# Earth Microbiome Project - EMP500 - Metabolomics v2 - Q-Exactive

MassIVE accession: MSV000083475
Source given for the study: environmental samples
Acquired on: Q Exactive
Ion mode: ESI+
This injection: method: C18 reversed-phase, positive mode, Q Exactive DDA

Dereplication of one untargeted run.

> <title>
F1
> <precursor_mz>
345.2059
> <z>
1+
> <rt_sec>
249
79.0543,18 = C6H7+
81.0701,30 = C6H9+
89.0599,34
93.0699,19 = C7H9+
105.0699,24 = C8H9+
107.0853,20 = C8H11+
109.0651,19 = C7H9O+
109.1012,100 = C8H13+
117.0698,21 = C9H9+
143.0855,21 = C11H11+
147.0804,22 = C10H11O+
161.0961,19 = C11H13O+
175.0755,35 = C11H11O2+
211.1486,22 = C16H19+
253.1578,24 = C18H21O+ loss of C3H8O3
327.1570,18
327.1953,20 = C21H27O3+ loss of H2O
345.2065,70 = C21H29O4+ (precursor)
Result: The ion is C21H29O4+.

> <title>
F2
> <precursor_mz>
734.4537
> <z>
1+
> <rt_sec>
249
55.0183,7 = C3H3O+
73.0288,18 = C3H5O2+
81.0702,4
87.0442,14 = C4H7O2+
89.0598,56 = C4H9O2+
99.0441,100 = C5H7O2+
99.0805,12 = C6H11O+
117.0548,12 = C5H9O3+
133.0860,32 = C6H13O3+
143.1070,4 = C8H15O2+
161.0809,3
177.1126,7 = C8H17O4+
Result: Ion C33H68NO16+, likely [M+NH4]+ of C33H64O16; structure open.

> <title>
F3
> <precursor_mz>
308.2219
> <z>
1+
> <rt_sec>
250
81.0700,26 = C6H9+
93.0702,24 = C7H9+
105.0698,25 = C8H9+
121.1013,22 = C9H13+
133.1012,36 = C10H13+
135.1167,32 = C10H15+
145.1015,23 = C11H13+
147.1167,35 = C11H15+
161.0961,32 = C11H13O+
171.1167,23
175.1120,38 = C12H15O+
227.1798,24 = C17H23+ loss of CH7NO3
237.1640,30 = C18H21+ loss of H9NO3
255.1745,62 = C18H23O+ loss of 2 H2O + NH3
272.2012,41 = C18H26NO+ loss of 2 H2O
273.1845,100 = C18H25O2+ loss of H2O + NH3
290.2115,63 = C18H28NO2+ loss of H2O
291.1949,29 = C18H27O3+ loss of NH3
Result: The ion is C18H30NO3+.

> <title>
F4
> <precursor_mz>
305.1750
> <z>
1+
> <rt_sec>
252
79.0544,44 = C6H7+
81.0700,40 = C6H9+
93.0698,42 = C7H9+
109.0648,40 = C7H9O+
117.0698,39 = C9H9+
129.0700,49 = C10H9+
151.0754,76 = C9H11O2+
161.0963,58 = C11H13O+
167.0855,61 = C13H11+
169.1013,41 = C13H13+
181.1012,50
209.1324,100 = C16H17+ loss of C2H8O4
223.1481,41 = C17H19+ loss of CH6O4
245.1099,40
251.1431,42 = C18H19O+ loss of 3 H2O
269.1536,98 = C18H21O2+ loss of 2 H2O
287.1643,44 = C18H23O3+ loss of H2O
305.1737,98 = C18H25O4+ (precursor)
Result: The ion is C18H25O4+.

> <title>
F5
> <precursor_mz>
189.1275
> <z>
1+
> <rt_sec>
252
69.0338,4 = C4H5O+
105.0698,5 = C8H9+ loss of C5H8O
119.0856,9 = C9H11+ loss of C4H6O
129.0699,2 = C10H9+ loss of C3H8O
131.0857,3 = C10H11+ loss of C3H6O
133.1012,3 = C10H13+ loss of C3H4O
143.0855,5 = C11H11+ loss of C2H6O
145.1012,14 = C11H13+ loss of C2H4O
147.0804,5 = C10H11O+ loss of C3H6
147.1168,18 = C11H15+ loss of C2H2O
156.0935,23 = C12H12+•
159.1169,11 = C12H15+ loss of CH2O
161.0963,2 = C11H13O+ loss of C2H4
161.1325,2 = C12H17+ loss of CO
171.1168,56 = C13H15+ loss of H2O
174.1040,6 = C12H14O+•
189.1274,100 = C13H17O+ (precursor)
Result: The ion is C13H17O+.

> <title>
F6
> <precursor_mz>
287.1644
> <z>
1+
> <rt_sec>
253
81.0700,17 = C6H9+
91.0541,20 = C7H7+
93.0702,15 = C7H9+
105.0698,19 = C8H9+
107.0492,14 = C7H7O+
109.0649,24 = C7H9O+
119.0857,14 = C9H11+
131.0857,18 = C10H11+
143.0856,17 = C11H11+
145.1019,16 = C11H13+
147.0806,19 = C10H11O+
159.0803,16 = C11H11O+
173.0962,18 = C12H13O+
185.0964,14 = C13H13O+
227.1435,25 = C16H19O+ loss of C2H4O2
241.1588,15 = C17H21O+ loss of CH2O2
269.1542,24 = C18H21O2+ loss of H2O
287.1644,100 = C18H23O3+ (precursor)
Result: The ion is C18H23O3+. Co-elutes with F4, which gives this ion as a fragment: possibly formed in the source.

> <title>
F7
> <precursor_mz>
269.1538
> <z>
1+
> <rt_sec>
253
79.0542,9 = C6H7+
81.0701,11 = C6H9+
93.0697,9 = C7H9+
105.0699,9 = C8H9+
129.0699,9 = C10H9+
155.0854,15 = C12H11+
167.0855,34 = C13H11+
169.1012,21 = C13H13+
173.0962,12 = C12H13O+ loss of C6H8O
181.1013,26 = C14H13+ loss of C4H8O2
185.0962,8 = C13H13O+ loss of C5H8O
207.1167,14 = C16H15+ loss of C2H6O2
209.1326,64 = C16H17+ loss of C2H4O2
223.1481,24 = C17H19+ loss of CH2O2
233.1323,11 = C18H17+ loss of 2 H2O
241.1581,9 = C17H21O+ loss of CO
251.1441,28
269.1537,100 = C18H21O2+ (precursor)
Result: The ion is C18H21O2+. May be an in-source fragment of F4.

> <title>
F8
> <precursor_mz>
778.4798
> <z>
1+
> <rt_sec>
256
55.0183,4
73.0286,6 = C3H5O2+
81.0700,4
87.0441,7 = C4H7O2+
89.0598,52 = C4H9O2+
99.0441,100 = C5H7O2+
99.0804,8 = C6H11O+
117.0547,13 = C5H9O3+
133.0860,36 = C6H13O3+
143.1067,4 = C8H15O2+
161.0808,3
177.1124,7 = C8H17O4+
187.1326,3
Result: Ion C35H72NO17+, likely [M+NH4]+ of C35H68O17; structure open.
Candidates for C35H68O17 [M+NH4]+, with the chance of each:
0.16 C#CCOCCOCCOCCOCCOCCOCCOCCOCCOCCOCCOCCOCCOCCOCCOCCOCCO
0.84 something else

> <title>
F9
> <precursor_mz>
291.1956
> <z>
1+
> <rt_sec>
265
67.0546,11 = C5H7+
79.0544,12 = C6H7+
81.0700,24 = C6H9+
91.0543,11 = C7H7+
93.0699,16 = C7H9+
95.0856,15 = C7H11+
105.0699,13 = C8H9+
107.0855,15 = C8H11+
109.0649,12 = C7H9O+
119.0855,14 = C9H11+
131.0856,12 = C10H11+
133.1013,14 = C10H13+
135.0804,28 = C9H11O+
145.1012,12 = C11H13+
149.0962,21 = C10H13O+
161.0961,12 = C11H13O+
273.1849,29 = C18H25O2+ loss of H2O
291.1955,100 = C18H27O3+ (precursor)
Result: Level 3: related to FA 18:4;O, with -H2 (-2.0157 Da). Likely C18H26O3, observed as [M+H]+. Reads as two fewer hydrogens (one more ring or double bond). Treat the relationship as a lead only.

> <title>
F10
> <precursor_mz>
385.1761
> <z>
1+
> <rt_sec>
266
163.0730,21 = C8H12NaO2+
195.0995,10 = C9H16NaO3+
209.1149,8 = C10H18NaO3+
331.1884,11
349.1987,100 = C18H30NaO5+ loss of HCl
385.1732,34 = C18H31ClNaO5+ (precursor)
Result: Ion C18H31ClNaO5+, likely [M+Na]+ of C18H31ClO5; structure open.

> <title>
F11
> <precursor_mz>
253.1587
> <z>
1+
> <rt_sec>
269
141.0703,6 = C11H9+
145.1014,8 = C11H13+
155.0857,7 = C12H11+ loss of C6H10O
157.1013,8 = C12H13+ loss of C6H8O
167.0856,6 = C13H11+ loss of C5H10O
169.1009,13 = C13H13+ loss of C5H8O
181.1011,10 = C14H13+ loss of C4H8O
183.1170,8 = C14H15+ loss of C4H6O
193.1012,9 = C15H13+ loss of C3H8O
197.0967,7 = C14H13O+ loss of C4H8
199.1117,5 = C14H15O+ loss of C4H6
207.1172,5 = C16H15+ loss of C2H6O
209.1323,14 = C16H17+ loss of C2H4O
211.1123,7 = C15H15O+ loss of C3H6
211.1483,12 = C16H19+ loss of C2H2O
225.1636,13 = C17H21+ loss of CO
235.1487,24 = C18H19+ loss of H2O
253.1590,100 = C18H21O+ (precursor)
Result: The ion is C18H21O+.

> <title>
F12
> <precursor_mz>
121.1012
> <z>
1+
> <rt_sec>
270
53.0391,3
55.0548,32 = C4H7+ loss of C5H6
67.0546,5 = C5H7+ loss of C4H6
79.0544,58 = C6H7+ loss of C3H6
91.0543,21 = C7H7+ loss of C2H6
93.0699,100 = C7H9+ loss of C2H4
95.0492,10
103.0542,5
105.0700,14 = C8H9+ loss of CH4
121.1012,41 = C9H13+ (precursor)
Result: The ion is C9H13+.
Candidates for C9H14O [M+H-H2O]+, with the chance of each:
0.06 cyclonona-2,6-dien-1-ol, OC1C=CCCC=CCC1
0.03 nona-3,5,7-trien-2-ol, CC=CC=CC=CC(C)O
0.91 something else
